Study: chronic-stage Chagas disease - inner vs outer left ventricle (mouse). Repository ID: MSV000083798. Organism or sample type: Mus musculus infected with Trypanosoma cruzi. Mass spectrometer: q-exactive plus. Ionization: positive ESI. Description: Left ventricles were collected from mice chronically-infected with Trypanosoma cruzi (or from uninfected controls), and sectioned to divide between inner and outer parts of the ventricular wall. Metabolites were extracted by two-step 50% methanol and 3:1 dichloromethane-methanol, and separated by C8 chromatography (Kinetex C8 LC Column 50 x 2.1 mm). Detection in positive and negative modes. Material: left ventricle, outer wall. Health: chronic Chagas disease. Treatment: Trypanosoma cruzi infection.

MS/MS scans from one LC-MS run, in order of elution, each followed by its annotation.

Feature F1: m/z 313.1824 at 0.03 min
[313.1823, 56] [C17H29O3S+ precursor]
[199.0420, 4] [C9H11O3S+]
[185.0264, 10] [C8H9O3S+]
[171.0107, 7] [C7H7O3S+]
[159.0108, 7] [C6H7O3S+]
[107.0492, 5] [C7H7O+]
[105.0700, 17] [C8H9+]
[104.0623, 3]
[95.0858, 5] [C7H11+]
[91.0545, 100] [C7H7+]
[85.1015, 16] [C6H13+]
[83.0859, 3]
[81.0703, 4]
[71.0860, 30] [C5H11+]
[69.0704, 4] [C5H9+]
[57.0705, 67] [C4H9+]
[57.0342, 4] [C3H5O+]
[55.0549, 6] [C4H7+]
ID: Composition C17H29O3S+; not identified further. Likely class: Benzene and substituted derivatives.

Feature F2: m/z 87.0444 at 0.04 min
[87.0444, 100] [C4H7O2+ precursor]
[70.0662, 1]
[69.0704, 4]
[69.0340, 18] [C4H5O+ (H2O lost)]
[68.9977, 2]
[66.8857, 1]
[59.0498, 14] [C3H7O+ (CO lost)]
ID: C4H7O2+; most likely C4H6O2 as [M+H]+. No structure assigned.
Candidates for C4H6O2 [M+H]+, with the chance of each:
6% gamma-Butyrolactone, O=C1CCCO1
3% Cyclopropane carboxylic acid, O=C(O)C1CC1
3% CC(=O)C(C)=O
88% other

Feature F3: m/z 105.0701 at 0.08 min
[105.0701, 100] [C8H9+ precursor]
[103.0545, 31]
[95.0495, 24]
[81.0339, 1]
[79.0547, 47] [C6H7+ (C2H2 lost)]
[77.0390, 4] [C6H5+ (C2H4 lost)]
[53.0393, 9] [C4H5+ (C4H4 lost)]
[51.0236, 2]
ID: Composition C8H9+; not identified further.

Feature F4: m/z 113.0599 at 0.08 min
[113.0598, 95] [C6H9O2+ precursor]
[96.0083, 36]
[95.0859, 16]
[95.0494, 14] [C6H7O+ (H2O lost)]
[95.0242, 6]
[95.0130, 3]
[85.0651, 4] [C5H9O+ (CO lost)]
[85.0288, 5] [C4H5O2+ (C2H4 lost)]
[71.0497, 36] [C4H7O+ (C2H2O lost)]
[70.0293, 57]
[69.0706, 5] [C5H9+ (CO2 lost)]
[69.0340, 100] [C4H5O+ (C2H4O lost)]
[67.0548, 38] [C5H7+ (CH2O2 lost)]
[67.0184, 4] [C4H3O+ (C2H6O lost)]
[57.0706, 4]
[57.0342, 11] [C3H5O+ (C3H4O lost)]
[55.0550, 3]
[55.0184, 4]
ID: Composition C6H9O2+; not identified further.
Candidates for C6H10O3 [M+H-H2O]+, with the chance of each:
14% (Hydroxyethyl)methacrylate, C=C(C)C(=O)OCCO
86% other

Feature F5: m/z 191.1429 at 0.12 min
[191.1429, 100] [C13H19O+ precursor]
[173.1324, 59] [C13H17+ (H2O lost)]
[147.1167, 21] [C11H15+ (C2H4O lost)]
[145.1011, 45] [C11H13+ (C2H6O lost)]
[131.0855, 69] [C10H11+ (C3H8O lost)]
[121.1012, 35] [C9H13+ (C4H6O lost)]
[119.0857, 25] [C9H11+ (C4H8O lost)]
[117.0700, 51] [C9H9+ (C4H10O lost)]
[107.0857, 40] [C8H11+ (C5H8O lost)]
[107.0495, 31] [C7H7O+ (C6H12 lost)]
[105.0702, 46] [C8H9+ (C5H10O lost)]
[95.0858, 38] [C7H11+ (C6H8O lost)]
[93.0702, 51] [C7H9+ (C6H10O lost)]
[91.0546, 53] [C7H7+]
[83.0496, 20] [C5H7O+]
[81.0704, 53] [C6H9+]
[79.0547, 57] [C6H7+]
[67.0548, 34] [C5H7+]
ID: Composition C13H19O+; not identified further.

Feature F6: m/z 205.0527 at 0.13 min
[187.1478, 42]
[159.1167, 35]
[145.1010, 50]
[139.0582, 38]
[131.0855, 66]
[127.0584, 43] [C7H11S+ (CH2O4 lost)]
[121.1012, 36]
[117.0699, 69]
[107.0856, 34] [C8H11+ (H2O4S lost)]
[107.0493, 55] [C7H7O+ (CH6O3S lost)]
[105.0700, 46] [C8H9+ (H4O4S lost)]
[95.0858, 30] [C7H11+]
[93.0702, 55] [C7H9+]
[91.0545, 67] [C7H7+]
[81.0703, 46] [C6H9+]
[79.0547, 49] [C6H7+]
[73.0289, 100] [C3H5O2+]
[67.0548, 41] [C5H7+]
ID: Composition C8H13O4S+; not identified further. Another ion of the same compound would help confirm this.

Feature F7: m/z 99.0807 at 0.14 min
[99.0808, 38] [C6H11O+ precursor]
[81.0703, 100] [C6H9+ (H2O lost)]
[81.0338, 14]
[79.0548, 43]
[71.0497, 60] [C4H7O+ (C2H4 lost)]
[71.0132, 4]
[69.0704, 2]
[69.0340, 4]
[57.0706, 20] [C4H9+ (C2H2O lost)]
[57.0342, 64] [C3H5O+ (C3H6 lost)]
[55.0549, 30] [C4H7+ (C2H4O lost)]
[55.0185, 8] [C3H3O+ (C3H8 lost)]
[53.0394, 22] [C4H5+ (C2H6O lost)]
ID: C6H11O+; most likely C6H10O as [M+H]+. No structure assigned. Likely class: Organooxygen compounds.
Candidates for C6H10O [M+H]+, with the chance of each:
31% hexenal, CCCC=CC=O
13% Cyclohexanone, O=C1CCCCC1
4% 4-hexen-3-one, CC=CC(=O)CC
52% other

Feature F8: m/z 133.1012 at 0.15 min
[133.1011, 37]
[131.0856, 4]
[115.0543, 4]
[105.0701, 100] [C8H9+ (C2H4 lost)]
[103.0544, 5] [C8H7+ (C2H6 lost)]
[95.0493, 2]
[91.0545, 41] [C7H7+ (C3H6 lost)]
[89.0602, 7]
[79.0547, 10] [C6H7+ (C4H6 lost)]
[67.0547, 2]
[55.0549, 4]
[55.0185, 4]
ID: Composition C10H13+; not identified further.
